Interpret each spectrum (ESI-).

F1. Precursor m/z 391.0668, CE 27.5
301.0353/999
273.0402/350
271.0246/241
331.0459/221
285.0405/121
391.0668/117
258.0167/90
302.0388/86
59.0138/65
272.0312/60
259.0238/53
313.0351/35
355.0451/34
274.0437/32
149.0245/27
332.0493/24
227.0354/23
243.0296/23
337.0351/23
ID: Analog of Isomangiferin (O=c1c2cc(O)c(O)cc2oc2c(C3OC(CO)C(O)C(O)C3O)c(O)cc(O)c12); mass difference -30.0106, -CH2O. Ion C18H15O10-, neutral C18H16O10. The link is tentative.

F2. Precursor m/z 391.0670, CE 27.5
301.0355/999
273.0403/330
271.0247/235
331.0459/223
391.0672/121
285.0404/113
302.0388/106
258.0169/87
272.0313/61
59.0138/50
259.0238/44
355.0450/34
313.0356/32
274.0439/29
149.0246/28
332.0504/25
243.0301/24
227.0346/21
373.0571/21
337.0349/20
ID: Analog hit: Isomangiferin | O=c1c2cc(O)c(O)cc2oc2c(C3OC(CO)C(O)C(O)C3O)c(O)cc(O)c12 | [M-H]- | delta -30.0106 | -CH2O. So [M-H]- of C18H16O10. The link is tentative.

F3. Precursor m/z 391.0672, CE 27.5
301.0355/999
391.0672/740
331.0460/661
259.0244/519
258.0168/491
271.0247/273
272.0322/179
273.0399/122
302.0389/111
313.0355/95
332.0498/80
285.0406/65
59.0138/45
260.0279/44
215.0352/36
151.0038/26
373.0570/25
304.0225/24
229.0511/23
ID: Level 3: related to the [M-H]- ion of Isomangiferin, O=c1c2cc(O)c(O)cc2oc2c(C3OC(CO)C(O)C(O)C3O)c(O)cc(O)c12, with -CH2O (-30.0106 Da). Formula C18H16O10, [M-H]-.

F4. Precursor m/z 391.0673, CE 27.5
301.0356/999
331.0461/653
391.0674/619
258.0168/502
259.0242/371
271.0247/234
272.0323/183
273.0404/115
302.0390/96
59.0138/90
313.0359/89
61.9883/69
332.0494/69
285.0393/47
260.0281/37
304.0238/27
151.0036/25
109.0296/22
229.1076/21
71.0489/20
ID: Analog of Isomangiferin (O=c1c2cc(O)c(O)cc2oc2c(C3OC(CO)C(O)C(O)C3O)c(O)cc(O)c12); mass difference -30.0106, -CH2O. Likely C18H16O10, observed as [M-H]-.

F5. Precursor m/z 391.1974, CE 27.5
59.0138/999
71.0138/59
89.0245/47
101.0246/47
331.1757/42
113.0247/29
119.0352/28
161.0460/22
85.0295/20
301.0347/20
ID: Composition C18H31O9-; not identified further. Class: Fatty Acyls.

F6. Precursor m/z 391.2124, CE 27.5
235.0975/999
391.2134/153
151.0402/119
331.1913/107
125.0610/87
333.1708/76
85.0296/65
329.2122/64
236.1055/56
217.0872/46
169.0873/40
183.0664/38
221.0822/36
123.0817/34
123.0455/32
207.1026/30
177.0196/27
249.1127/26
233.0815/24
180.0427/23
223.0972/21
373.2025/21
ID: Composition C22H31O6-; not identified further.

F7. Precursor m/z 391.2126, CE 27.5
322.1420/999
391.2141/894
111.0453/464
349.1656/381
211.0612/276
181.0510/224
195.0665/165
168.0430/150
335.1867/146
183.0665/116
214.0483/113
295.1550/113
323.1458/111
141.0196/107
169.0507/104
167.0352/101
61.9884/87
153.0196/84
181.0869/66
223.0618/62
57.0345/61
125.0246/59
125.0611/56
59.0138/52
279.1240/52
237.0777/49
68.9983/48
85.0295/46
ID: Best ion formula, uncertain: C22H31O6-.

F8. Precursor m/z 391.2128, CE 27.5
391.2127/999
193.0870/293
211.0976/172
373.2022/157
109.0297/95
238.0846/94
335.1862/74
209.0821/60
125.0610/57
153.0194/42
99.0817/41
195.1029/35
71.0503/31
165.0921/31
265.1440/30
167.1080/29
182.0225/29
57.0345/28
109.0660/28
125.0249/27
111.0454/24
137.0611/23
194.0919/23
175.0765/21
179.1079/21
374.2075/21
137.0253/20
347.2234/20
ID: Composition C22H31O6-; not identified further.

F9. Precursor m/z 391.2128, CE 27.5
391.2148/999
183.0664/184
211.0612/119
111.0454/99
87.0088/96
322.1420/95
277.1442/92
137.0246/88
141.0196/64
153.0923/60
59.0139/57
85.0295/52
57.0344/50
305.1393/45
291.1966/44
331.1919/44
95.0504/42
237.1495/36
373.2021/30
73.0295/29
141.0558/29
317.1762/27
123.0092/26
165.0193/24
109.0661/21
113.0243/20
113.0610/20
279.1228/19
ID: Composition C22H31O6-; not identified further.

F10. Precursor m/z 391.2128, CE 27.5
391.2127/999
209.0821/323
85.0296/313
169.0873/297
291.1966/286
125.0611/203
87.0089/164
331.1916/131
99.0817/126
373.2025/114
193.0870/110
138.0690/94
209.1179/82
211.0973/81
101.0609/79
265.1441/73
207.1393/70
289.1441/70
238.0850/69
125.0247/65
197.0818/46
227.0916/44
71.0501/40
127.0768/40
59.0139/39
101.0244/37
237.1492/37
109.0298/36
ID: Composition C22H31O6-; not identified further.

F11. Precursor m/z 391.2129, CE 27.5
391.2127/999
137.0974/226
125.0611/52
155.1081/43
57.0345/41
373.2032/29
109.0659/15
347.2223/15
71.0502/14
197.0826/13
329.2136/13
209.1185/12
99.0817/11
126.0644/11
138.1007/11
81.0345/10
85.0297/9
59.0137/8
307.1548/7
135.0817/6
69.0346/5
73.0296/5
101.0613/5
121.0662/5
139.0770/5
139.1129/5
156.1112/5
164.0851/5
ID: Composition C22H31O6-; not identified further.

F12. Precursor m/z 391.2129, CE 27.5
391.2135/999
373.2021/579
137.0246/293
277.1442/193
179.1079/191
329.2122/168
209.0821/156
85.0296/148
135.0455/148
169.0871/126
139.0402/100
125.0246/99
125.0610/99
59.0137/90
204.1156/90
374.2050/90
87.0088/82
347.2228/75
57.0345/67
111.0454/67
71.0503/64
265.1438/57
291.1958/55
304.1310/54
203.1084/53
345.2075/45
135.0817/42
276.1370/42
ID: Composition C22H31O6-; not identified further.

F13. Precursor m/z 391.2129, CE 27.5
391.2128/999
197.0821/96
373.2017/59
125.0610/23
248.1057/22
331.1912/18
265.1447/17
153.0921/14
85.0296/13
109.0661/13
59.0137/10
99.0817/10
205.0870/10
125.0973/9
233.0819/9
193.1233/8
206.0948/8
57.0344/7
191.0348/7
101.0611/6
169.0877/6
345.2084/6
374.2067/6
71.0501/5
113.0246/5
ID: Composition C22H31O6-; not identified further.

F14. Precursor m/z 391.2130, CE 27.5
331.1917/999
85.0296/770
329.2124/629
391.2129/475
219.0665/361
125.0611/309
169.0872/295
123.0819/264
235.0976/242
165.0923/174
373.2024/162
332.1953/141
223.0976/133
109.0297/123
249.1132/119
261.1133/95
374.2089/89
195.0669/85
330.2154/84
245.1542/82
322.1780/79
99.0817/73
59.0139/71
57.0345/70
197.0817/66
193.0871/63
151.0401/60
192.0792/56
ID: Composition C22H31O6-; not identified further.

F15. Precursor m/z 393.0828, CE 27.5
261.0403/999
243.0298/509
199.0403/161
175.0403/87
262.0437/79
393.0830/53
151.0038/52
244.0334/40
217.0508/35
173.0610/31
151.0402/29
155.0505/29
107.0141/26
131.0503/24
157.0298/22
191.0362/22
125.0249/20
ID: C18H17O10-; most likely C18H18O10 as [M-H]-. No structure assigned. Class: Organooxygen compounds.

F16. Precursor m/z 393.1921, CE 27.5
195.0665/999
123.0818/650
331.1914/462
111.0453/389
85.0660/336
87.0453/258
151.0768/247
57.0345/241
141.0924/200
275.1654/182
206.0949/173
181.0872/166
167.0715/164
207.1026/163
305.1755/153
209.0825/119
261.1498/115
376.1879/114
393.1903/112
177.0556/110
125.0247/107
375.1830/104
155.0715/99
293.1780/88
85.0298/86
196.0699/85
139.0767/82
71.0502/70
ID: Composition C21H29O7-; not identified further.

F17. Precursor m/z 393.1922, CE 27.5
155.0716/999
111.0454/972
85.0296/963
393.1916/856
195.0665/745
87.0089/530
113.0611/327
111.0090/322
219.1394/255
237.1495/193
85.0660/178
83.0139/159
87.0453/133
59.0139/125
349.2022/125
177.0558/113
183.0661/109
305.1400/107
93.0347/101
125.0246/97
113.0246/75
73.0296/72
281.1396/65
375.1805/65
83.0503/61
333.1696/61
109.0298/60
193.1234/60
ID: Composition C21H29O7-; not identified further.

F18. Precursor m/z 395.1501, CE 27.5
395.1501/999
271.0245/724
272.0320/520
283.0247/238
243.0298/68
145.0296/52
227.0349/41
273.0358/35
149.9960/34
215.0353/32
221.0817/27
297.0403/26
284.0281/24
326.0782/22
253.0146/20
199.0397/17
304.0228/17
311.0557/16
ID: C23H23O6-; most likely C23H24O6 as [M-H]-. No structure assigned. Class: Benzopyrans.
Chance of each structure for C23H24O6 [M-H]-: C=C(C)C(CC=C(C)C)Cc1c(O)cc2oc3c(O)c(O)ccc3c(=O)c2c1O, p=7%; C=C(C)C(CC=C(C)C)Cc1c(O)cc(O)c2c(=O)c3ccc(O)c(O)c3oc12, p=4%; none of these, p=89%

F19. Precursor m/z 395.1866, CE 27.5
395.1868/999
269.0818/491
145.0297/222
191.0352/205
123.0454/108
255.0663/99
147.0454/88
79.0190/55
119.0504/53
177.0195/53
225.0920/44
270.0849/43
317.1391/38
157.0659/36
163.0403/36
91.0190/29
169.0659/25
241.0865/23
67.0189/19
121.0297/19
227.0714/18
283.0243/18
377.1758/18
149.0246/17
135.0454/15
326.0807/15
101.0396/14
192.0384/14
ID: C24H27O5-; most likely C24H28O5 as [M-H]-. No structure assigned.

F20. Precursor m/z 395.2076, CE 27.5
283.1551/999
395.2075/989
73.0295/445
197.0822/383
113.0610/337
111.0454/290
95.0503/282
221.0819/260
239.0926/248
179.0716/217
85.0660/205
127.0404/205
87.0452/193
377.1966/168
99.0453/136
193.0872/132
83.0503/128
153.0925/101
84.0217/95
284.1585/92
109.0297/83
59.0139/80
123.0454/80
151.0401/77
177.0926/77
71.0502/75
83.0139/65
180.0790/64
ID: Composition C21H31O7-; not identified further.

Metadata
Organism listed for the study: Hypericum longistylum
MS platform: Q Exactive
Title: Reference metabolome of Hypericum longistylum, several tissues, redundant spectra removed
